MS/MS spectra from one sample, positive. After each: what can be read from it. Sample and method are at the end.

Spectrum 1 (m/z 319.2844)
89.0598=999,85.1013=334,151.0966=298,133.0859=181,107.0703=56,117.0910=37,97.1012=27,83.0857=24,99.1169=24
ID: C18H38O4, [M+H]+: Triethylene Glycol Monododecyl Ether or an isomer (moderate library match). CCCCCCCCCCCCOCCOCCOCCO Branching and double-bond position are not determined by this spectrum. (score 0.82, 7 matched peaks). Elutes at 10.9 min.
Peak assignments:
- 151.0966 C6H15O4+
- 107.0703 C4H11O3+
- 99.1169 C7H15+
- 97.1012 C7H13+
- 85.1013 C6H13+

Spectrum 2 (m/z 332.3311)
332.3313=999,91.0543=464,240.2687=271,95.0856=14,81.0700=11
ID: The ion is C23H42N+. Likely class: Benzene and substituted derivatives. Elutes at 10.2 min.
Peak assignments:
- 332.3313 precursor
- 240.2687 C16H34N+
- 91.0543 C7H7+

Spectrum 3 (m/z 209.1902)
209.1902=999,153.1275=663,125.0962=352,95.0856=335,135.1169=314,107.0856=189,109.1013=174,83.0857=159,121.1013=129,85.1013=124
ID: The ion is C14H25O+. Elutes at 9.5 min.
Peak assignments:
- 209.1902 precursor
- 153.1275 C10H17O+
- 135.1169 C10H15+
- 125.0962 C8H13O+
- 109.1013 C8H13+
- 107.0856 C8H11+
- 95.0856 C7H11+
- 85.1013 C6H13+
- 83.0857 C6H11+
Possible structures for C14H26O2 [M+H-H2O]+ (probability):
- 2,4,7,9-Tetramethyl-5-decyne-4,7-diol, CC(C)CC(C)(O)C#CC(C)(O)CC(C)C 0.30
- not listed 0.70

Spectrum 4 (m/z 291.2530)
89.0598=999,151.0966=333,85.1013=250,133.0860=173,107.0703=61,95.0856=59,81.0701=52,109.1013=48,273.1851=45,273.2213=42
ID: Ion C16H35O4+, likely [M+H]+ of C16H34O4; structure open. Likely class: Organooxygen compounds. Elutes at 10.4 min.
Peak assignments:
- 151.0966 C6H15O4+
- 109.1013 C8H13+
- 107.0703 C4H11O3+
- 95.0856 C7H11+
- 85.1013 C6H13+
- 81.0701 C6H9+
Possible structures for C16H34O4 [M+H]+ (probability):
- 2-[2-(2-decoxyethoxy)ethoxy]ethanol, CCCCCCCCCCOCCOCCOCCO 0.30
- 2-[2-[2-(8-methylnonoxy)ethoxy]ethoxy]ethanol, CC(C)CCCCCCCOCCOCCOCCO 0.16
- 2-[2-[2-(7-methylnonoxy)ethoxy]ethoxy]ethanol, CCC(C)CCCCCCOCCOCCOCCO 0.06
- 2-[2-[2-(3-methylnonoxy)ethoxy]ethoxy]ethanol, CCCCCCC(C)CCOCCOCCOCCO 0.06
- not listed 0.42

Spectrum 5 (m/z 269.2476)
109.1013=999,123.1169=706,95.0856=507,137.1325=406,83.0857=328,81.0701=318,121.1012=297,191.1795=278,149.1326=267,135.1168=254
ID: Ion C17H33O2+, likely [M+H]+ of C17H32O2; structure open. Elutes at 10.5 min.
Peak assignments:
- 191.1795 C14H23+
- 137.1325 C10H17+
- 135.1168 C10H15+
- 123.1169 C9H15+
- 109.1013 C8H13+
- 95.0856 C7H11+
- 83.0857 C6H11+
- 81.0701 C6H9+

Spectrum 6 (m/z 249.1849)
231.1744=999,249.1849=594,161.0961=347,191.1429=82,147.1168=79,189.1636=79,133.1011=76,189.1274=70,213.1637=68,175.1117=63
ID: The ion is C16H25O2+. Elutes at 9.1 min.
Peak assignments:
- 249.1849 precursor
- 231.1744 C16H23O+
- 213.1637 C16H21+
- 191.1429 C13H19O+
- 189.1636 C14H21+
- 189.1274 C13H17O+
- 175.1117 C12H15O+
- 161.0961 C11H13O+
- 147.1168 C11H15+

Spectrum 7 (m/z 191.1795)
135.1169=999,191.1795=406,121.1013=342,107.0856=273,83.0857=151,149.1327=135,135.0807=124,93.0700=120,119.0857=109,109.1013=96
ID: The ion is C14H23+. Elutes at 9.5 min.
Peak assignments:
- 191.1795 precursor
- 149.1327 C11H17+
- 135.1169 C10H15+
- 119.0857 C9H11+
- 109.1013 C8H13+
- 107.0856 C8H11+
- 93.0700 C7H9+
- 83.0857 C6H11+

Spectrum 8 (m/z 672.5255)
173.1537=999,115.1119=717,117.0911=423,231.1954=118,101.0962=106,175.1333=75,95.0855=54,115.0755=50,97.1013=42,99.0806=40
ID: Ion C34H74NO11+, likely [M+NH4]+ of C34H70O11; structure open. Likely class: Organooxygen compounds. Elutes at 11.0 min.
Peak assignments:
- 231.1954 C13H27O3+
- 175.1333 C9H19O3+
- 173.1537 C10H21O2+
- 117.0911 C6H13O2+
- 115.1119 C7H15O+
- 115.0755 C6H11O2+
- 101.0962 C6H13O+
- 97.1013 C7H13+
- 95.0855 C7H11+
Possible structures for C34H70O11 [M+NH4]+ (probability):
- CCCCOC(C)COC(C)COC(C)COC(C)COC(C)COC(C)COC(C)COC(C)COC(C)COC(C)CO 0.15
- CCCCOCC(C)OCC(C)OCC(C)OCC(C)OCC(C)OCC(C)OCC(C)OCC(C)OCC(C)OCC(C)O (in silico) 0.12
- not listed 0.73

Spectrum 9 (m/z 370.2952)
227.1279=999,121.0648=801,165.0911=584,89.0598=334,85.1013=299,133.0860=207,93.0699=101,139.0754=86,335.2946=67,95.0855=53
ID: Ion C21H40NO4+, likely [M+NH4]+ of C21H36O4; structure open. Likely class: Phenol ethers. Elutes at 10.7 min.
Peak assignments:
- 227.1279 C12H19O4+
- 165.0911 C10H13O2+
- 139.0754 C8H11O2+
- 121.0648 C8H9O+
- 95.0855 C7H11+
- 93.0699 C7H9+
- 85.1013 C6H13+
Possible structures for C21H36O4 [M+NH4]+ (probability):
- CCCCCCC(C)(C)c1ccc(OCCOCCOCCO)cc1 0.29
- not listed 0.71

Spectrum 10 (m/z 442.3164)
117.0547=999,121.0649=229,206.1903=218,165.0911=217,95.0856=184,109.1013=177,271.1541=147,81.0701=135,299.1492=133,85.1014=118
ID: The ion is C24H44NO6+. Elutes at 11.0 min.
Peak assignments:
- 299.1492 C15H23O6+
- 271.1541 C14H23O5+
- 206.1903 C14H24N+
- 165.0911 C10H13O2+
- 121.0649 C8H9O+
- 117.0547 C5H9O3+
- 109.1013 C8H13+
- 95.0856 C7H11+
- 85.1014 C6H13+
- 81.0701 C6H9+

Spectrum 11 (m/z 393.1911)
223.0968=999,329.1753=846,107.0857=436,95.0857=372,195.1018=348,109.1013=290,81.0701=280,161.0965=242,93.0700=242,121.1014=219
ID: Best ion formula, uncertain: C21H29O7+. Elutes at 9.7 min.
Peak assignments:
- 329.1753 C20H25O4+
- 223.0968 C12H15O4+
- 195.1018 C11H15O3+
- 161.0965 C11H13O+
- 109.1013 C8H13+
- 107.0857 C8H11+
- 95.0857 C7H11+
- 93.0700 C7H9+
- 81.0701 C6H9+

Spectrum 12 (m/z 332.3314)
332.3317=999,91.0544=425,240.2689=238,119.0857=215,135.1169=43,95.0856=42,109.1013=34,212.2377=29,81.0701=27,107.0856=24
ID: The ion is C23H42N+. Likely class: Benzene and substituted derivatives. Elutes at 9.7 min.
Peak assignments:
- 332.3317 precursor
- 240.2689 C16H34N+
- 212.2377 C14H30N+
- 135.1169 C10H15+
- 119.0857 C9H11+
- 109.1013 C8H13+
- 107.0856 C8H11+
- 95.0856 C7H11+
- 91.0544 C7H7+
- 81.0701 C6H9+

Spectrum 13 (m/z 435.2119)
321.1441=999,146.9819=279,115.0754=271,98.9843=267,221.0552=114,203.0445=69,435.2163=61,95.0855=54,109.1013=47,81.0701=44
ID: Ion C18H37NaO8P+, likely [M+Na]+ of C18H37O8P; structure open. Likely class: Organic phosphoric acids and derivatives. Elutes at 10.2 min.
Peak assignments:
- 435.2163 precursor
- 321.1441 C12H27NaO6P+
- 221.0552 C6H15NaO5P+
- 203.0445 C6H13NaO4P+
- 146.9819 C2H5NaO4P+
- 115.0754 C6H11O2+
- 109.1013 C8H13+
- 95.0855 C7H11+
- 81.0701 C6H9+
Possible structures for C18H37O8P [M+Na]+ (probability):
- bis(2-butoxyethyl) 2-(4-oxobutoxy)ethyl phosphate, CCCCOCCOP(=O)(OCCOCCCC)OCCOCCCC=O 0.11
- CCCCOCCOP(=O)(OCCOCCCC)OCCOC(=O)CCC (in silico) 0.08
- CCCCOCCOP(=O)(OCCOCCCC)OCCOC(=O)C(C)C (in silico) 0.03
- not listed 0.78

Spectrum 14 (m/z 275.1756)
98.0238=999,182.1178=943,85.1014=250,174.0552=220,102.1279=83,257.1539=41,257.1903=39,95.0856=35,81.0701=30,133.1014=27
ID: Ion C16H23N2O2+, likely [M+H]+ of C16H22N2O2; structure open. Likely class: Benzene and substituted derivatives. Elutes at 9.7 min.
Peak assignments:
- 182.1178 C10H16NO2+
- 174.0552 C10H8NO2+
- 102.1279 C6H16N+
- 98.0238 C4H4NO2+
- 85.1014 C6H13+

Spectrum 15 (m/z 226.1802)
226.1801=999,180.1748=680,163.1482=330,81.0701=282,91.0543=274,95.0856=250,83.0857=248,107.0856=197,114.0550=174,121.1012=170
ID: Level 3: related to the [M+H-H2O]+ ion of Brassylic acid, O=C(O)CCCCCCCCCCCC(=O)O, with +HN -O (-0.9840 Da). That gives C13H24NO2+. The formula is firmer than the structure. Elutes at 9.1 min.
Peak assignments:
- 226.1801 precursor
- 180.1748 C12H22N+
- 163.1482 C12H19+
- 107.0856 C8H11+
- 95.0856 C7H11+
- 91.0543 C7H7+
- 83.0857 C6H11+
- 81.0701 C6H9+

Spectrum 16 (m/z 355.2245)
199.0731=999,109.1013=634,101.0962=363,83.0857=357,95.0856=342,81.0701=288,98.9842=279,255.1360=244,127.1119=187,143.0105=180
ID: Ion C16H36O6P+, likely [M+H]+ of C16H35O6P; structure open. Likely class: Organic phosphoric acids and derivatives. Elutes at 10.4 min.
Peak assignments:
- 255.1360 C10H24O5P+
- 199.0731 C6H16O5P+
- 143.0105 C2H8O5P+
- 127.1119 C8H15O+
- 109.1013 C8H13+
- 101.0962 C6H13O+
- 98.9842 H4O4P+
- 95.0856 C7H11+
- 83.0857 C6H11+
- 81.0701 C6H9+
Possible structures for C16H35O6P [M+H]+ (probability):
- CCCCOCCOP(=O)(OCCCC)OCCOCCCC (in silico) 0.22
- not listed 0.78

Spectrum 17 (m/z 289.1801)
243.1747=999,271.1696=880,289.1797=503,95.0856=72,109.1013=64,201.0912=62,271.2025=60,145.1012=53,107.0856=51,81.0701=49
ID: Ion C18H25O3+, likely [M+H]+ of C18H24O3; structure open. Elutes at 9.9 min.
Peak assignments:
- 289.1797 precursor
- 271.1696 C18H23O2+
- 243.1747 C17H23O+
- 201.0912 C13H13O2+
- 145.1012 C11H13+
- 109.1013 C8H13+
- 107.0856 C8H11+
- 95.0856 C7H11+
- 81.0701 C6H9+

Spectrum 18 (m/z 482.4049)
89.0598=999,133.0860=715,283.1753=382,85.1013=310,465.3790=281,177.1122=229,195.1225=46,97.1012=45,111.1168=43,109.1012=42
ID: Ion C25H56NO7+, likely [M+NH4]+ of C25H52O7; structure open. Likely class: Organooxygen compounds. Elutes at 10.9 min.
Peak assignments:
- 465.3790 C25H53O7+
- 283.1753 C12H27O7+
- 195.1225 C8H19O5+
- 111.1168 C8H15+
- 109.1012 C8H13+
- 97.1012 C7H13+
- 85.1013 C6H13+
Possible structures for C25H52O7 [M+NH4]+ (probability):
- CCCCCCCCCCCCCOCCOCCOCCOCCOCCOCCO 0.30
- CC(C)CCCCCCCCCCOCCOCCOCCOCCOCCOCCO 0.09
- not listed 0.61

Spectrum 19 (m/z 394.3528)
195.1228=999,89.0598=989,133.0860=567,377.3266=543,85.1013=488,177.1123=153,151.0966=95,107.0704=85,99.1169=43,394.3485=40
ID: Ion C21H48NO5+, likely [M+NH4]+ of C21H44O5; structure open. Likely class: Organooxygen compounds. Elutes at 10.9 min.
Peak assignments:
- 394.3485 precursor
- 377.3266 C21H45O5+
- 195.1228 C8H19O5+
- 151.0966 C6H15O4+
- 107.0704 C4H11O3+
- 99.1169 C7H15+
- 85.1013 C6H13+
Possible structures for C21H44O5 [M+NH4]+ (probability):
- 2-[2-[2-(2-tridecoxyethoxy)ethoxy]ethoxy]ethanol, CCCCCCCCCCCCCOCCOCCOCCOCCO 0.39
- 2-[2-[2-[2-(11-methyldodecoxy)ethoxy]ethoxy]ethoxy]ethanol, CC(C)CCCCCCCCCCOCCOCCOCCOCCO 0.11
- CCCCCCCCCC(C)CCOCCOCCOCCOCCO (in silico) 0.03
- not listed 0.47

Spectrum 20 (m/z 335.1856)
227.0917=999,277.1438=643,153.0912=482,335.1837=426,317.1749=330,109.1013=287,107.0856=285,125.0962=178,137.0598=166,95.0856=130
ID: The ion is C19H27O5+. Elutes at 9.4 min.
Peak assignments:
- 335.1837 precursor
- 317.1749 C19H25O4+
- 277.1438 C16H21O4+
- 227.0917 C11H15O5+
- 153.0912 C9H13O2+
- 137.0598 C8H9O2+
- 125.0962 C8H13O+
- 109.1013 C8H13+
- 107.0856 C8H11+
- 95.0856 C7H11+

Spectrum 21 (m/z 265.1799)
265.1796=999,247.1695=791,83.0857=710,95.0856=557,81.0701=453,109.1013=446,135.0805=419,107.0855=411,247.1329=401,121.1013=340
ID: The ion is C16H25O3+. Elutes at 9.1 min.
Peak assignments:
- 265.1796 precursor
- 247.1695 C16H23O2+
- 109.1013 C8H13+
- 107.0855 C8H11+
- 95.0856 C7H11+
- 83.0857 C6H11+
- 81.0701 C6H9+

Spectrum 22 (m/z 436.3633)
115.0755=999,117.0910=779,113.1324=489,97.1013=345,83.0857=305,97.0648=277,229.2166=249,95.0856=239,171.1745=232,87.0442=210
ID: Ion C23H50NO6+, likely [M+NH4]+ of C23H46O6; structure open. Elutes at 11.1 min.
Peak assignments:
- 229.2166 C14H29O2+
- 171.1745 C11H23O+
- 117.0910 C6H13O2+
- 115.0755 C6H11O2+
- 113.1324 C8H17+
- 97.1013 C7H13+
- 97.0648 C6H9O+
- 95.0856 C7H11+
- 87.0442 C4H7O2+
- 83.0857 C6H11+

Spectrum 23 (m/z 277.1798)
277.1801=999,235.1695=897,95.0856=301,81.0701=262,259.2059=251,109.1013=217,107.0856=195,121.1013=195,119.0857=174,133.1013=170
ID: Ion C17H25O3+, likely [M+H]+ of C17H24O3; structure open. Elutes at 10.5 min.
Peak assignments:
- 277.1801 precursor
- 235.1695 C15H23O2+
- 119.0857 C9H11+
- 109.1013 C8H13+
- 107.0856 C8H11+
- 95.0856 C7H11+
- 81.0701 C6H9+

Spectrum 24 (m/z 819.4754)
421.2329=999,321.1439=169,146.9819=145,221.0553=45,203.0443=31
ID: The ion is C36H78NaO14P2+. Likely class: Organic phosphoric acids and derivatives. Elutes at 10.5 min.
Peak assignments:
- 421.2329 C18H39NaO7P+
- 321.1439 C12H27NaO6P+
- 221.0553 C6H15NaO5P+

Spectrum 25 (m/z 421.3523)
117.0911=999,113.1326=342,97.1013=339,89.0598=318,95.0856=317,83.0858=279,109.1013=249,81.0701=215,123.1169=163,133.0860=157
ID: Ion C23H49O6+, likely [M+H]+ of C23H48O6; structure open. Likely class: Organooxygen compounds. Elutes at 11.0 min.
Peak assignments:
- 123.1169 C9H15+
- 117.0911 C6H13O2+
- 113.1326 C8H17+
- 109.1013 C8H13+
- 97.1013 C7H13+
- 95.0856 C7H11+
- 83.0858 C6H11+
- 81.0701 C6H9+
Possible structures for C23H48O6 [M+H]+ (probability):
- CCCCCCCCOC(C)COC(C)COC(C)COC(C)COC(C)CO 0.09
- CCCCCCCCOCC(C)OCC(C)OCC(C)OCC(C)OCC(C)O (in silico) 0.09
- CCCCC(CC)COC(C)COC(C)COC(C)COC(C)COC(C)CO 0.03
- not listed 0.79

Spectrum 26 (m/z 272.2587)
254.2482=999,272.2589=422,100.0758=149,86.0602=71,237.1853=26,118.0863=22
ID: Ion C16H34NO2+, likely [M+H]+ of C16H33NO2; structure open. Elutes at 9.3 min.
Peak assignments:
- 272.2589 precursor
- 254.2482 C16H32NO+
- 100.0758 C5H10NO+
- 86.0602 C4H8NO+
Possible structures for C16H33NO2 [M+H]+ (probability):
- CCCCCCCCCCCCN1CCOC(O)C1 (in silico) 0.11
- not listed 0.89

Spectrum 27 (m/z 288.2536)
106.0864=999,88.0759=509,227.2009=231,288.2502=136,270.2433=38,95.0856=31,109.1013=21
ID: [M+H]+ of C16H33NO3: Lauryl diethanolamide, CCCCCCCCCCCC(=O)N(CCO)CCO, or an isomer much like it. Likely class: Fatty Acyls. Elutes at 9.7 min.
Peak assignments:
- 288.2502 precursor
- 227.2009 C14H27O2+
- 106.0864 C4H12NO2+
- 88.0759 C4H10NO+
Possible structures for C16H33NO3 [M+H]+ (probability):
- Lauryl diethanolamide, CCCCCCCCCCCC(=O)N(CCO)CCO 0.16
- not listed 0.84

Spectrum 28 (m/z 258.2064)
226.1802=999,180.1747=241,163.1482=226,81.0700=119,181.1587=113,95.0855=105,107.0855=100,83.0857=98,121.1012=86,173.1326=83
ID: The ion is C14H28NO3+. Likely class: Fatty Acyls. Elutes at 9.1 min.
Peak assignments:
- 226.1802 C13H24NO2+
- 181.1587 C12H21O+
- 180.1747 C12H22N+
- 173.1326 C13H17+
- 163.1482 C12H19+
- 107.0855 C8H11+
- 95.0855 C7H11+
- 83.0857 C6H11+
- 81.0700 C6H9+

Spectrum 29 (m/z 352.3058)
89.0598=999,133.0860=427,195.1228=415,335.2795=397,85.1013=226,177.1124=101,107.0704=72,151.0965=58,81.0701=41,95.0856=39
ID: Ion C18H42NO5+, likely [M+NH4]+ of C18H38O5; structure open. Likely class: Organooxygen compounds. Elutes at 10.4 min.
Peak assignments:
- 335.2795 C18H39O5+
- 195.1228 C8H19O5+
- 151.0965 C6H15O4+
- 107.0704 C4H11O3+
- 85.1013 C6H13+
- 81.0701 C6H9+
Possible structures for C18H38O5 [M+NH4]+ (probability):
- 2-[2-[2-(2-decoxyethoxy)ethoxy]ethoxy]ethanol, CCCCCCCCCCOCCOCCOCCOCCO 0.37
- 2-[2-[2-[2-(8-methylnonoxy)ethoxy]ethoxy]ethoxy]ethanol, CC(C)CCCCCCCOCCOCCOCCOCCO 0.05
- not listed 0.58

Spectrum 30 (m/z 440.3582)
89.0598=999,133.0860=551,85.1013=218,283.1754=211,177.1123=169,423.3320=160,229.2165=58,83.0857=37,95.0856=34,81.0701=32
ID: Ion C22H50NO7+, likely [M+NH4]+ of C22H46O7; structure open. Likely class: Organooxygen compounds. Elutes at 10.3 min.
Peak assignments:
- 423.3320 C22H47O7+
- 283.1754 C12H27O7+
- 229.2165 C14H29O2+
- 177.1123 C8H17O4+
- 89.0598 C4H9O2+
- 85.1013 C6H13+
Possible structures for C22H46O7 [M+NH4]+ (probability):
- CCCCCCCCCCOCCOCCOCCOCCOCCOCCO 0.45
- CC(C)CCCCCCCOCCOCCOCCOCCOCCOCCO 0.06
- not listed 0.49

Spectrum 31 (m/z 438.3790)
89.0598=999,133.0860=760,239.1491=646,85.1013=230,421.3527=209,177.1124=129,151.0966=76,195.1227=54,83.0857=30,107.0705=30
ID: Ion C23H52NO6+, likely [M+NH4]+ of C23H48O6; structure open. Likely class: Organooxygen compounds. Elutes at 11.0 min.
Peak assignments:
- 421.3527 C23H49O6+
- 239.1491 C10H23O6+
- 195.1227 C8H19O5+
- 151.0966 C6H15O4+
- 85.1013 C6H13+
Possible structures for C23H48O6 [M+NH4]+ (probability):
- 2-[2-[2-[2-(2-tridecoxyethoxy)ethoxy]ethoxy]ethoxy]ethanol, CCCCCCCCCCCCCOCCOCCOCCOCCOCCO 0.30
- not listed 0.70

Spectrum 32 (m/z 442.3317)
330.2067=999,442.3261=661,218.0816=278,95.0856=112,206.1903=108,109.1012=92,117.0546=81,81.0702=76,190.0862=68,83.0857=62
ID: Unknown. Elutes at 11.1 min.

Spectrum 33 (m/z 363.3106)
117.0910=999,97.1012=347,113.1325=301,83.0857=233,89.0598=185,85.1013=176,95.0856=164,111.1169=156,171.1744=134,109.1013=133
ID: Ion C20H43O5+, likely [M+H]+ of C20H42O5; structure open. Elutes at 10.9 min.
Peak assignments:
- 171.1744 C11H23O+
- 117.0910 C6H13O2+
- 113.1325 C8H17+
- 111.1169 C8H15+
- 109.1013 C8H13+
- 97.1012 C7H13+
- 95.0856 C7H11+
- 85.1013 C6H13+
- 83.0857 C6H11+
Possible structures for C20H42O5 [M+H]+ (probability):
- CCCCCCCCOCC(C)OCC(C)OCC(C)OCC(C)O 0.10
- not listed 0.90

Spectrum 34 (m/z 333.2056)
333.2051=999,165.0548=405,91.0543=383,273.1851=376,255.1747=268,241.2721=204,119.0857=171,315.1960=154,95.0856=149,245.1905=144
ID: The ion is C20H29O4+. Elutes at 9.8 min.
Peak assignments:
- 333.2051 precursor
- 315.1960 C20H27O3+
- 273.1851 C18H25O2+
- 255.1747 C18H23O+
- 245.1905 C17H25O+
- 165.0548 C9H9O3+
- 119.0857 C9H11+
- 95.0856 C7H11+
- 91.0543 C7H7+

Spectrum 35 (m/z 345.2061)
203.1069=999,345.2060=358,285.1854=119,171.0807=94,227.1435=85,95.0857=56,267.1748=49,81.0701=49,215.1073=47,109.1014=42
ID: The ion is C21H29O4+. Likely class: Prenol lipids. Elutes at 9.5 min.
Peak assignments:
- 345.2060 precursor
- 285.1854 C19H25O2+
- 267.1748 C19H23O+
- 227.1435 C16H19O+
- 215.1073 C14H15O2+
- 203.1069 C13H15O2+
- 171.0807 C12H11O+
- 109.1014 C8H13+
- 95.0857 C7H11+
- 81.0701 C6H9+

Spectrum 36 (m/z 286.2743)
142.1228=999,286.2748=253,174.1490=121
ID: The ion is C17H36NO2+. Elutes at 9.3 min.
Peak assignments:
- 286.2748 precursor
- 174.1490 C9H20NO2+
- 142.1228 C8H16NO+

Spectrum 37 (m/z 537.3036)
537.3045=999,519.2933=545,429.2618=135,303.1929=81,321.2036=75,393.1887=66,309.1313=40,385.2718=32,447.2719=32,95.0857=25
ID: Ion C27H46NaO9+, likely [M+Na]+ of C27H46O9; structure open. Elutes at 9.6 min.
Peak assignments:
- 537.3045 precursor
- 519.2933 C27H44NaO8+
- 447.2719 C24H40NaO6+
- 429.2618 C24H38NaO5+
- 393.1887 C19H30NaO7+
- 385.2718 C23H38NaO3+
- 321.2036 C17H30NaO4+
- 309.1313 C14H22NaO6+
- 303.1929 C17H28NaO3+
- 95.0857 C7H11+

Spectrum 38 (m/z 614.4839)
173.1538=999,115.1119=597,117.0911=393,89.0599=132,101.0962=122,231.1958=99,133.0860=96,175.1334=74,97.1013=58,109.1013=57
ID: Ion C31H68NO10+, likely [M+NH4]+ of C31H64O10; structure open. Likely class: Organooxygen compounds. Elutes at 10.8 min.
Peak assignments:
- 231.1958 C13H27O3+
- 175.1334 C9H19O3+
- 173.1538 C10H21O2+
- 117.0911 C6H13O2+
- 115.1119 C7H15O+
- 109.1013 C8H13+
- 101.0962 C6H13O+
- 97.1013 C7H13+
- 89.0599 C4H9O2+
Possible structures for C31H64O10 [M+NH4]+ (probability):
- CCCCOCC(C)OCC(C)OCC(C)OCC(C)OCC(C)OCC(C)OCC(C)OCC(C)OCC(C)O 0.43
- CCCCOC(C)COC(C)COC(C)COC(C)COC(C)COC(C)COC(C)COC(C)COC(C)CO 0.14
- not listed 0.43

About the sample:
Source given for the study: environmental samples
Mass spectrometer: Q Exactive
Preparation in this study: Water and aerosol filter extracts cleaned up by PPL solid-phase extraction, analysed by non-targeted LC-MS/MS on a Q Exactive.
Material: aerosol filter extract
Study: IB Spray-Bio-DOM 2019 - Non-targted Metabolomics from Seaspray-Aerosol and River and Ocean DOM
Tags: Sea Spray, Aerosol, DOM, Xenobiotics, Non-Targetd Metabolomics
